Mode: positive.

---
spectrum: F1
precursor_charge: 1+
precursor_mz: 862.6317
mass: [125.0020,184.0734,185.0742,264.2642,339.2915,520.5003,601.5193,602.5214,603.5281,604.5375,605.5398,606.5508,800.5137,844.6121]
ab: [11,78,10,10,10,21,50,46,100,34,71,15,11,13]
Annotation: Lipid: PC 42:6 (C50H88NO8P, [M+H]+). Eluted at 482 s.
Annotated peaks: 601.5193 C39H69O4+; 602.5214 C35H73NO4P+; 604.5375 C35H75NO4P+; 844.6121 C50H87NO7P+ (H2O lost)

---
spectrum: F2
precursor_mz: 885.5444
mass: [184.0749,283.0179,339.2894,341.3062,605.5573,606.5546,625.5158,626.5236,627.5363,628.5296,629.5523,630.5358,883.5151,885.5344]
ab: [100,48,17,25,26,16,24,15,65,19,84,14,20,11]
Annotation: Unassigned. Eluted at 482 s.

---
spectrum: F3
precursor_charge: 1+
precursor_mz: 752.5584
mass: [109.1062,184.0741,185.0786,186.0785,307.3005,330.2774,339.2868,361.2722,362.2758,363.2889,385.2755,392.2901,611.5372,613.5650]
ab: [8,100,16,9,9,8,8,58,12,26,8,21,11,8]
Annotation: Ion formula C43H79NO7P+; adduct and structure open. Likely class: Glycerophospholipids. (p = 0.99). Eluted at 483 s.
Annotated peaks: 307.3005 C21H39O+; 330.2774 C22H36NO+; 339.2868 C21H39O3+; 361.2722 C23H37O3+; 363.2889 C23H39O3+; 611.5372 C41H71O3+

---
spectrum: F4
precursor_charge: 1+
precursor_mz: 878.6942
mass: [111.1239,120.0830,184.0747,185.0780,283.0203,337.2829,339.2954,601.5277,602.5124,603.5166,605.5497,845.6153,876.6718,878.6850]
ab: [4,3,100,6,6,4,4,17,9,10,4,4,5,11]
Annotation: ether phosphatidylcholine; PC O-44:5; C52H96NO7P; [M+H]+. Eluted at 487 s.
Annotated peaks: 601.5277 C36H74O4P+; 602.5124 C38H68NO4+; 605.5497 C39H73O4+

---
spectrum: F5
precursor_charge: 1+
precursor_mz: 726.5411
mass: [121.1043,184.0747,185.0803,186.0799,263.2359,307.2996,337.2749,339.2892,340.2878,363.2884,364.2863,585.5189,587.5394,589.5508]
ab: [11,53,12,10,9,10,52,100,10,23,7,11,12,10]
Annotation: Ion formula C41H77NO7P+; adduct and structure open. Likely class: Glycerophospholipids. (p = 0.99). Eluted at 498 s.
Annotated peaks: 263.2359 C18H31O+; 307.2996 C21H39O+; 337.2749 C21H37O3+; 339.2892 C21H39O3+; 363.2884 C23H39O3+; 364.2863 C22H38NO3+; 585.5189 C39H69O3+; 587.5394 C39H71O3+

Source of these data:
Sample origin: Homo sapiens
MS platform: maXis
Preparation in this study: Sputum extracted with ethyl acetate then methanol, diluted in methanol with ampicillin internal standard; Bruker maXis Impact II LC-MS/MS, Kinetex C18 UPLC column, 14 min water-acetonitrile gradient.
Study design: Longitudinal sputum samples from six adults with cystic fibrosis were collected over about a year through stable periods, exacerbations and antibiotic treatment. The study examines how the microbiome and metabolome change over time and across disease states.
Clinical group: cystic fibrosis
Extract: ethyl acetate and methanol
Method: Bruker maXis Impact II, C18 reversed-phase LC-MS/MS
Material: sputum
Data set: Longitudinal CF Sputum Samples
MassIVE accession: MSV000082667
